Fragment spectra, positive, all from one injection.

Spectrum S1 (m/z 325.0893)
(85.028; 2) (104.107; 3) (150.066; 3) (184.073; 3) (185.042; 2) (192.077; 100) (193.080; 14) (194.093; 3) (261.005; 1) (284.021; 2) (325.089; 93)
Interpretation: Likely formula C13H18O8 ([M+Na]+, ion C13H18NaO8+). Likely class: Organooxygen compounds. Another ion of the same compound would help confirm this. Confidence 0.93. tR 30 s.

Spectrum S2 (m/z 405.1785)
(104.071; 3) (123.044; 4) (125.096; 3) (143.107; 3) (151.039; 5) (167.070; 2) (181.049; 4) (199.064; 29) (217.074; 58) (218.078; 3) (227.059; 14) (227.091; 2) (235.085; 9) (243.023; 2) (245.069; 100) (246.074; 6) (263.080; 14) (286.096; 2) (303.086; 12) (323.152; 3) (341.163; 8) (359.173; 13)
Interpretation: Not annotated. tR 49 s.

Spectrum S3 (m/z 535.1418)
(87.044; 8) [C4H7O2+] (89.060; 26) [C4H9O2+] (103.039; 22) [C4H7O3+] (131.070; 3) [C6H11O3+] (133.086; 18) [C6H13O3+] (145.086; 3) [C7H13O3+] (147.065; 4) [C6H11O4+] (167.070; 5) [C9H11O3+] (177.112; 4) [C8H17O4+] (181.049; 4) [C9H9O4+] (191.091; 3) [C8H15O5+] (192.039; 25) [C8H9NaO4+•] (193.047; 6) [C8H10NaO4+] (195.101; 7) [C11H15O3+] (220.034; 2) (235.117; 2) [C10H19O6+] (365.084; 7) [C15H18NaO9+ (C8H10O4 lost)] (374.086; 2) (504.124; 4) [C22H25NaO12+•] (517.095; 8) (517.286; 2) (535.141; 100) [C23H28NaO13+ (precursor)]
Interpretation: Likely formula C23H28O13 ([M+Na]+, ion C23H28NaO13+). Likely class: Tannins. Confidence 0.96. tR 187 s.
Chance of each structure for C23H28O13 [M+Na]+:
  COc1cc(OC2OC(COC(=O)c3cc(OC)c(O)c(OC)c3)C(O)C(O)C2O)cc(OC)c1O (in silico) 0.15
  COc1cc(C(=O)OCC2OC(Oc3c(OC)cc(O)cc3OC)C(O)C(O)C2O)cc(OC)c1O 0.13
  COc1cc(C(=O)OCC2OC(Oc3cc(O)c(OC)c(OC)c3)C(O)C(O)C2O)cc(OC)c1O 0.09
  none of these 0.63

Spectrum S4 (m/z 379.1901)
(59.049; 100) [C3H7O+] (81.034; 13) [C5H5O+] (83.049; 12) [C5H7O+] (99.044; 10) [C5H7O2+] (101.060; 10) [C5H9O2+] (107.049; 67) [C7H7O+] (107.085; 9) [C8H11+] (121.065; 10) [C8H9O+] (125.096; 9) (133.065; 14) [C9H9O+] (145.065; 9) [C10H9O+] (147.080; 14) [C10H11O+] (161.096; 9) [C11H13O+] (173.060; 23) [C11H9O2+] (185.096; 8) [C13H13O+ (C11H14O3 lost)] (187.112; 22) [C13H15O+ (C11H12O3 lost)] (189.127; 9) [C13H17O+ (C11H10O3 lost)] (203.070; 21) [C12H11O3+ (C12H16O lost)] (209.117; 12) [C12H17O3+ (C12H10O lost)] (317.114; 17) (349.179; 21) [C23H25O3+ (CH2O lost)] (361.179; 37) [C24H25O3+ (H2O lost)]
Interpretation: Ion formula C24H27O4+; adduct and structure open. Confidence 0.99. tR 243 s.

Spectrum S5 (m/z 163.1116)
(79.054; 14) [C6H7+ (C5H8O lost)] (81.070; 8) [C6H9+ (C5H6O lost)] (93.070; 23) [C7H9+ (C4H6O lost)] (95.049; 7) [C6H7O+ (C5H8 lost)] (95.086; 8) [C7H11+ (C4H4O lost)] (103.054; 22) [C8H7+ (C3H8O lost)] (105.033; 100) [C7H5O+ (C4H10 lost)] (105.070; 11) [C8H9+ (C3H6O lost)] (107.049; 27) [C7H7O+ (C4H8 lost)] (107.085; 27) [C8H11+ (C3H4O lost)] (116.966; 9) (117.070; 13) [C9H9+ (C2H6O lost)] (119.086; 10) [C9H11+ (C2H4O lost)] (121.065; 12) [C8H9O+ (C3H6 lost)] (121.101; 14) (131.049; 94) (135.080; 12) [C9H11O+ (C2H4 lost)] (135.117; 20) [C10H15+ (CO lost)] (139.982; 35) (140.030; 44) (145.101; 38) [C11H13+ (H2O lost)] (163.111; 83) [C11H15O+ (precursor)]
Interpretation: Ion formula C11H15O+; adduct and structure open. Confidence 1.00. tR 247 s.
Chance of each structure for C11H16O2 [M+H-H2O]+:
  Dihydroactinidiolide, CC1(C)CCCC2(C)OC(=O)C=C12 0.04
  3-hydroxy-3,7-dimethyl-2,3a,4,7a-tetrahydro-1H-inden-5-one, CC1=CC(=O)CC2C1CCC2(C)O 0.04
  CCC(O)C=CC=CC=CC(C)=O (in silico) 0.03
  none of these 0.89

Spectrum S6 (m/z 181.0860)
(56.965; 5) (71.049; 6) [C4H7O+ (C6H6O2 lost)] (79.054; 5) (93.070; 14) (95.049; 12) (97.065; 5) (99.044; 50) [C5H7O2+ (C5H6O lost)] (107.049; 6) (107.086; 14) [C8H11+ (C2H2O3 lost)] (111.044; 5) (121.065; 24) [C8H9O+ (C2H4O2 lost)] (121.101; 14) (123.044; 5) [C7H7O2+ (C3H6O lost)] (135.080; 100) [C9H11O+ (CH2O2 lost)] (135.116; 5) (136.084; 8) (139.075; 5) (163.075; 60) [C10H11O2+ (H2O lost)] (163.111; 6) (164.079; 5) (171.065; 9) (181.086; 65) [C10H13O3+ (precursor)]
Interpretation: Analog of Phloroglucinol (Oc1cc(O)cc(O)c1); mass difference +54.0470, +C4H6. (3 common, 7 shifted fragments) So [M+H]+ of C10H12O3. The scaffold is a hypothesis. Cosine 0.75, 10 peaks. tR 252 s.

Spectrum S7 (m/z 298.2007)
(71.049; 7) [C4H7O+] (81.070; 6) [C6H9+] (93.070; 6) [C7H9+] (95.086; 6) [C7H11+] (99.044; 8) [C5H7O2+ (C11H21NO2 lost)] (99.080; 9) [C6H11O+ (C10H17NO3 lost)] (107.049; 7) [C7H7O+ (C9H21NO3 lost)] (107.086; 6) [C8H11+ (C8H17NO4 lost)] (109.065; 24) [C7H9O+ (C9H19NO3 lost)] (109.101; 6) [C8H13+ (C8H15NO4 lost)] (111.080; 18) [C7H11O+ (C9H17NO3 lost)] (123.080; 9) [C8H11O+ (C8H17NO3 lost)] (125.096; 7) (126.091; 6) [C7H12NO+ (C9H16O3 lost)] (127.075; 7) [C7H11O2+ (C9H17NO2 lost)] (133.065; 7) [C9H9O+ (C7H19NO3 lost)] (154.122; 12) [C9H16NO+ (C7H12O3 lost)] (172.133; 17) [C9H18NO2+ (C7H10O2 lost)] (222.149; 6) [C13H20NO2+ (C3H8O2 lost)] (263.164; 6) [C16H23O3+ (H2O + NH3 lost)] (280.191; 10) [C16H26NO3+ (H2O lost)] (298.201; 100) [C16H28NO4+ (precursor)]
Interpretation: Ion formula C16H28NO4+; adduct and structure open. Confidence 0.95. tR 252 s.

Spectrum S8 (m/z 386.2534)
(55.055; 34) [C4H7+] (79.054; 21) [C6H7+] (83.085; 29) [C6H11+] (97.101; 71) [C7H13+] (99.044; 24) [C5H7O2+] (107.085; 39) [C8H11+] (125.096; 100) (137.060; 96) [C8H9O2+] (167.070; 100) [C9H11O3+] (181.049; 35) [C9H9O4+] (189.111; 54) (191.070; 26) [C11H11O3+ (C9H25NO3 lost)] (195.065; 22) [C10H11O4+ (C10H25NO2 lost)] (305.080; 36) (309.111; 20) (319.096; 26) (333.206; 38) [C20H29O4+ (2 H2O + NH3 lost)] (337.106; 70) (351.123; 27) (351.216; 79) [C20H31O5+ (H2O + NH3 lost)] (357.132; 23) (369.133; 27)
Interpretation: Ion formula C20H36NO6+; adduct and structure open. Confidence 0.91. tR 274 s.

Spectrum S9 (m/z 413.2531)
(55.055; 19) [C4H7+] (67.054; 22) [C5H7+] (81.070; 46) [C6H9+] (83.085; 39) [C6H11+] (93.070; 22) [C7H9+] (95.086; 16) [C7H11+] (97.101; 66) [C7H13+] (99.044; 13) [C5H7O2+] (107.086; 27) [C8H11+] (109.101; 15) [C8H13+] (111.081; 14) [C7H11O+] (123.081; 14) [C8H11O+] (123.117; 80) [C9H15+] (125.096; 84) (133.101; 35) [C10H13+] (151.112; 13) [C10H15O+] (187.133; 42) [C10H19O3+] (189.112; 59) [C9H17O4+] (209.117; 21) [C12H17O3+] (227.128; 48) [C12H19O4+ (C10H18O3 lost)] (379.248; 15) (413.255; 100) [C22H37O7+ (precursor)]
Interpretation: Ion formula probably C22H37O7+. Confidence 0.64. tR 316 s.

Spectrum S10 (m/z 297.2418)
(57.070; 66) [C4H9+] (67.054; 39) [C5H7+] (69.070; 49) [C5H9+] (71.086; 39) [C5H11+] (81.070; 78) [C6H9+] (83.085; 42) [C6H11+] (93.070; 51) [C7H9+] (95.086; 85) [C7H11+] (99.080; 41) [C6H11O+ (C12H22O2 lost)] (107.086; 56) [C8H11+ (C10H22O3 lost)] (109.065; 34) [C7H9O+ (C11H24O2 lost)] (109.101; 58) [C8H13+ (C10H20O3 lost)] (111.080; 64) [C7H11O+ (C11H22O2 lost)] (121.101; 52) (125.096; 40) (127.112; 66) [C8H15O+ (C10H18O2 lost)] (133.065; 100) [C9H9O+ (C9H24O2 lost)] (135.117; 44) [C10H15+ (C8H18O3 lost)] (256.263; 45) (261.185; 34) (279.196; 70) (279.232; 83) [C18H31O2+ (H2O lost)]
Interpretation: Level 3: related to FA 18:1, with +O -H2 (+13.9793 Da). (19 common, 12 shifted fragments) Formula C18H32O3, [M+H]+. The link is tentative. tR 327 s.

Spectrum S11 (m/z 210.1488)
(71.049; 4) [C4H7O+ (C8H13NO lost)] (81.070; 4) [C6H9+ (C6H11NO2 lost)] (93.070; 4) [C7H9+ (C5H11NO2 lost)] (94.065; 10) [C6H8N+ (C6H12O2 lost)] (95.086; 5) [C7H11+ (C5H9NO2 lost)] (99.044; 8) [C5H7O2+ (C7H13N lost)] (99.080; 3) [C6H11O+ (C6H9NO lost)] (105.033; 7) [C7H5O+ (C5H15NO lost)] (107.085; 4) [C8H11+ (C4H9NO2 lost)] (108.081; 5) [C7H10N+ (C5H10O2 lost)] (109.101; 4) [C8H13+ (C4H7NO2 lost)] (123.080; 6) [C8H11O+ (C4H9NO lost)] (125.096; 3) (133.101; 6) [C10H13+ (C2H7NO2 lost)] (140.071; 10) [C7H10NO2+ (C5H10 lost)] (149.060; 16) (151.112; 5) [C10H15O+ (C2H5NO lost)] (153.091; 5) [C9H13O2+ (C3H7N lost)] (164.143; 38) [C11H18N+ (CH2O2 lost)] (169.049; 6) (170.096; 4) (210.149; 100) [C12H20NO2+ (precursor)]
Interpretation: Likely formula C12H19NO2 ([M+H]+, ion C12H20NO2+). Confidence 0.96. tR 337 s.

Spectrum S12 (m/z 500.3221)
(81.070; 26) [C6H9+] (93.070; 21) [C7H9+] (95.085; 41) [C7H11+] (97.101; 23) [C7H13+] (99.044; 22) [C5H7O2+] (107.085; 27) [C8H11+] (109.101; 26) [C8H13+] (111.080; 18) [C7H11O+] (119.086; 17) [C9H11+] (125.096; 54) (133.101; 22) [C10H13+] (149.096; 23) [C10H13O+] (151.112; 31) [C10H15O+] (153.091; 29) [C9H13O2+] (165.091; 18) [C10H13O2+] (167.107; 48) [C10H15O2+] (183.102; 53) [C10H15O3+] (195.102; 100) [C11H15O3+] (213.112; 27) [C11H17O4+] (259.169; 19) [C17H23O2+] (277.180; 47) [C17H25O3+] (295.190; 85) [C17H27O4+]
Interpretation: Likely formula C26H42O8 ([M+NH4]+, ion C26H46NO8+). Confidence 0.94. tR 343 s.

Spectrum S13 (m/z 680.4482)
(55.055; 2) (60.081; 2) (67.054; 2) (69.070; 1) (81.070; 3) (83.086; 2) (86.096; 7) [C5H12N+] (93.070; 2) (95.086; 3) (97.101; 3) (107.086; 3) (109.101; 3) (121.101; 2) (125.000; 3) (125.096; 4) (184.073; 100) [C5H15NO4P+] (185.077; 3) (189.112; 3) (193.122; 2) (227.127; 3) (275.201; 2) (493.330; 2)
Interpretation: Ion formula C34H67NO10P+; adduct and structure open. Likely class: Glycerophospholipids. Confidence 0.98. tR 441 s.

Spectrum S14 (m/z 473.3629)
(69.070; 4) [C5H9+] (81.070; 8) [C6H9+] (83.086; 4) [C6H11+] (93.070; 7) [C7H9+] (95.086; 9) [C7H11+] (107.086; 62) [C8H11+] (109.101; 7) [C8H13+] (119.085; 4) (121.101; 12) (123.117; 4) [C9H15+] (125.096; 4) (127.112; 4) (133.101; 5) [C10H13+] (135.117; 5) [C10H15+] (145.101; 4) (147.117; 3) (149.096; 12) [C10H13O+] (167.107; 100) [C10H15O2+] (168.110; 7) (437.344; 4) (455.354; 8) (473.362; 13) [C30H49O4+ (precursor)]
Interpretation: Ion formula C30H49O4+; adduct and structure open. Confidence 1.00. tR 456 s.

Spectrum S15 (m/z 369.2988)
(55.055; 12) [C4H7+] (57.070; 19) [C4H9+] (67.054; 20) [C5H7+] (69.070; 22) [C5H9+] (71.086; 14) [C5H11+] (81.070; 30) [C6H9+] (83.085; 24) [C6H11+] (93.070; 14) [C7H9+] (95.085; 40) [C7H11+] (97.101; 21) [C7H13+] (107.086; 16) [C8H11+] (109.101; 27) [C8H13+] (111.117; 10) [C8H15+] (121.101; 26) (123.117; 14) [C9H15+] (124.087; 8) (125.096; 12) (135.117; 20) [C10H15+] (149.132; 10) [C11H17+] (275.274; 17) [C20H35+ (C2H6O4 lost)] (293.284; 23) [C20H37O+ (C2H4O3 lost)] (369.298; 100) [C22H41O4+ (precursor)]
Interpretation: Ion formula C22H41O4+; adduct and structure open. Confidence 1.00. tR 463 s.

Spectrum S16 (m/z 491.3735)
(57.070; 27) [C4H9+] (67.054; 40) [C5H7+] (69.070; 30) [C5H9+] (71.049; 25) [C4H7O+] (81.070; 61) [C6H9+] (83.086; 30) [C6H11+] (93.070; 35) [C7H9+] (95.085; 75) [C7H11+] (105.070; 27) [C8H9+] (107.086; 64) [C8H11+] (109.101; 100) [C8H13+] (119.085; 35) [C9H11+] (121.101; 55) (125.096; 40) (133.102; 34) [C10H13+] (135.117; 31) [C10H15+] (147.117; 30) [C11H15+] (149.096; 40) [C10H13O+] (149.133; 32) [C11H17+] (163.112; 26) [C11H15O+] (209.117; 40) [C12H17O3+] (473.362; 29) [C30H49O4+ (H2O lost)]
Interpretation: Ion formula C30H51O5+; adduct and structure open. Confidence 1.00. tR 465 s.

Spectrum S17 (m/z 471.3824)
(69.070; 31) [C5H9+] (81.070; 36) [C6H9+] (83.085; 27) [C6H11+] (93.070; 25) [C7H9+] (95.085; 55) [C7H11+] (97.065; 27) [C6H9O+] (97.101; 29) [C7H13+] (107.086; 45) [C8H11+] (109.101; 54) [C8H13+] (119.085; 21) [C9H11+] (121.101; 40) (123.116; 23) [C9H15+] (133.101; 28) [C10H13+] (135.117; 26) [C10H15+] (147.117; 23) [C11H15+] (163.148; 22) [C12H19+] (189.164; 55) [C14H21+] (191.179; 39) [C14H23+] (203.179; 100) [C15H23+] (263.200; 22) [C17H27O2+] (411.364; 26) (471.380; 76) [C31H51O3+ (precursor)]
Interpretation: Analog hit: 17(21)-Hopen-6-one | CC(C)C1=C2CCC3(C)C(CCC4C5(C)CCCC(C)(C)C5C(=O)CC43C)C2(C)CC1 | [M+H]+ | delta +46.0055 | +CH2O2. 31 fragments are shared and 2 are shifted. Likely C31H50O3, observed as [M+H]+. The formula is firmer than the structure. tR 467 s.

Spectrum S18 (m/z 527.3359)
(57.070; 8) [C4H9+] (81.070; 16) [C6H9+] (83.086; 8) [C6H11+] (95.085; 15) [C7H11+] (107.086; 11) [C8H11+] (109.101; 12) [C8H13+] (119.086; 9) [C9H11+] (121.101; 9) (133.101; 9) [C10H13+] (135.117; 8) [C10H15+] (147.117; 9) [C11H15+] (159.117; 8) [C12H15+] (169.101; 10) [C13H13+] (171.117; 9) [C13H15+] (187.112; 18) [C13H15O+] (203.180; 11) [C15H23+] (209.117; 8) [C12H17O3+] (215.108; 7) (229.122; 7) [C15H17O2+] (247.133; 48) [C15H19O3+] (509.323; 10) (527.335; 100) [C32H47O6+ (precursor)]
Interpretation: Ion formula probably C32H47O6+. Confidence 0.63. tR 471 s.

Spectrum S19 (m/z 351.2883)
(57.070; 32) [C4H9+] (67.054; 22) [C5H7+] (69.070; 26) [C5H9+] (71.085; 33) [C5H11+] (81.070; 52) [C6H9+] (83.085; 21) [C6H11+] (85.101; 14) [C6H13+] (93.070; 16) [C7H9+] (95.049; 49) (95.085; 52) [C7H11+] (97.101; 23) [C7H13+] (107.086; 17) [C8H11+] (109.101; 35) [C8H13+] (121.101; 16) (123.117; 18) [C9H15+] (133.101; 18) [C10H13+] (135.117; 17) [C10H15+] (147.117; 18) [C11H15+] (161.133; 16) [C12H17+ (C10H22O3 lost)] (333.278; 100) [C22H37O2+ (H2O lost)] (334.281; 17) (335.293; 39)
Interpretation: Level 3: related to the [M+H-H2O]+ ion of 8-hydroxy-8-(3-octyloxiran-2-yl)octanoic acid, CCCCCCCCC1OC1C(O)CCCCCCC(=O)O, with +C4H6 (+54.0470 Da). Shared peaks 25, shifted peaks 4. Ion formula C22H39O3+. The formula is firmer than the structure. tR 484 s.

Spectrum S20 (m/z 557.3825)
(57.070; 25) [C4H9+] (81.070; 32) [C6H9+] (93.070; 19) [C7H9+] (95.085; 44) [C7H11+] (97.101; 19) [C7H13+] (107.085; 25) [C8H11+] (109.101; 34) [C8H13+] (121.101; 24) (125.096; 17) (133.101; 18) [C10H13+] (135.117; 17) [C10H15+] (185.132; 33) [C14H17+] (189.112; 18) [C9H17O4+] (191.179; 74) [C14H23+] (203.180; 22) [C15H23+] (227.127; 18) [C12H19O4+] (233.153; 25) [C15H21O2+] (247.169; 68) [C16H23O2+] (261.146; 38) (319.224; 19) (437.340; 26) [C30H45O2+ (C4H8O4 lost)] (557.385; 100) [C34H53O6+ (precursor)]
Interpretation: Likely formula C34H52O6 ([M+H]+, ion C34H53O6+). Likely class: Prenol lipids. Confidence 0.95. tR 488 s.

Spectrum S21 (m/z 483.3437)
(57.070; 38) [C4H9+] (69.070; 41) [C5H9+] (71.085; 29) [C5H11+] (81.070; 65) [C6H9+] (83.085; 50) [C6H11+] (93.070; 33) [C7H9+] (95.085; 90) [C7H11+] (97.101; 60) [C7H13+] (107.085; 41) [C8H11+] (109.101; 53) [C8H13+] (121.101; 41) (125.096; 46) (135.117; 33) [C10H15+] (145.101; 31) [C11H13+] (159.117; 67) [C12H15+] (187.148; 44) [C14H19+] (189.112; 38) [C9H17O4+] (191.179; 100) [C14H23+] (203.179; 41) [C15H23+] (219.137; 36) [C14H19O2+] (233.154; 82) [C15H21O2+] (247.170; 34) [C16H23O2+]
Interpretation: Ion formula C29H48NaO4+; adduct and structure open. Another ion of the same compound would help confirm this. Confidence 0.93. tR 489 s.

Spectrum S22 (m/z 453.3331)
(69.070; 20) [C5H9+] (81.070; 34) [C6H9+] (95.086; 66) [C7H11+] (107.086; 27) [C8H11+] (109.101; 38) [C8H13+] (121.101; 33) (123.117; 25) [C9H15+] (133.101; 22) [C10H13+] (135.117; 29) [C10H15+] (137.132; 20) [C10H17+] (147.117; 24) [C11H15+] (149.132; 24) [C11H17+] (161.133; 22) [C12H17+] (179.107; 28) [C11H15O2+] (185.132; 35) [C14H17+] (189.128; 20) [C13H17O+] (191.179; 77) [C14H23+] (203.143; 55) [C14H19O+] (203.179; 24) [C15H23+] (217.195; 19) [C16H25+] (435.323; 25) [C28H44NaO2+ (H2O lost)] (453.333; 100) [C28H46NaO3+ (precursor)]
Interpretation: Ion formula C28H46NaO3+; adduct and structure open. Another ion of the same compound would help confirm this. Confidence 0.90. tR 502 s.

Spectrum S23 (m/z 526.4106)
(55.055; 23) [C4H7+] (57.070; 23) [C4H9+] (69.070; 21) [C5H9+] (81.070; 36) [C6H9+] (83.086; 31) [C6H11+] (85.065; 30) [C5H9O+] (93.070; 19) [C7H9+] (95.086; 36) [C7H11+] (97.101; 33) [C7H13+] (99.044; 100) [C5H7O2+] (101.060; 37) [C5H9O2+] (107.085; 25) [C8H11+] (109.101; 37) [C8H13+] (113.060; 34) [C6H9O2+] (121.101; 19) (133.101; 61) [C10H13+] (147.117; 28) [C11H15+] (151.112; 22) [C10H15O+] (175.112; 55) [C12H15O+] (193.122; 63) [C12H17O2+] (211.133; 89) [C12H19O3+] (263.238; 19) [C18H31O+]
Interpretation: Likely formula C30H52O6 ([M+NH4]+, ion C30H56NO6+). Confidence 0.90. tR 504 s.

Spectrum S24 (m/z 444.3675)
(57.070; 8) [C4H9+] (69.070; 12) [C5H9+] (71.086; 8) [C5H11+] (81.070; 18) [C6H9+] (83.085; 7) [C6H11+] (93.070; 14) [C7H9+] (95.049; 100) [C6H7O+] (95.085; 22) [C7H11+] (97.065; 9) [C6H9O+] (107.085; 15) [C8H11+] (109.101; 21) [C8H13+] (111.080; 36) [C7H11O+] (113.059; 10) [C6H9O2+] (121.101; 12) (123.117; 9) [C9H15+] (133.101; 9) [C10H13+] (135.117; 12) [C10H15+] (147.117; 8) [C11H15+] (149.132; 9) [C11H17+] (153.091; 47) [C9H13O2+] (161.132; 8) [C12H17+] (177.091; 7) [C11H13O2+]
Interpretation: Ion formula probably C25H50NO5+. Confidence 0.69. tR 520 s.

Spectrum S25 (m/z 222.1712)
(59.061; 28) [C2H7N2+ (C9H13N3 lost)] (70.065; 36) [C4H8N+ (C7H12N4 lost)] (73.028; 43) (85.076; 29) [C4H9N2+ (C7H11N3 lost)] (89.060; 27) (97.076; 37) [C5H9N2+ (C6H11N3 lost)] (110.071; 41) [C5H8N3+ (C6H12N2 lost)] (111.092; 48) [C6H11N2+ (C5H9N3 lost)] (112.087; 79) [C5H10N3+ (C6H10N2 lost)] (124.087; 54) [C6H10N3+ (C5H10N2 lost)] (136.087; 50) [C7H10N3+ (C4H10N2 lost)] (137.082; 28) [C6H9N4+ (C5H11N lost)] (138.102; 61) [C7H12N3+ (C4H8N2 lost)] (158.972; 33) (163.098; 30) [C8H11N4+ (C3H9N lost)] (164.118; 42) [C9H14N3+ (C2H6N2 lost)] (177.113; 39) (179.129; 49) [C9H15N4+ (C2H5N lost)] (181.108; 25) (181.988; 32) (205.145; 28) [C11H17N4+ (NH3 lost)] (222.171; 100) [C11H20N5+ (precursor)]
Interpretation: Ion formula C11H20N5+; adduct and structure open. Confidence 0.97. tR 619 s.

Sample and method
Mass spectrometer: Q Exactive
Sample: method: C18 positive ESI Q Exactive Plus; run type: blank
Data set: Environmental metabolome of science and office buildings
Tags: built environment
Repository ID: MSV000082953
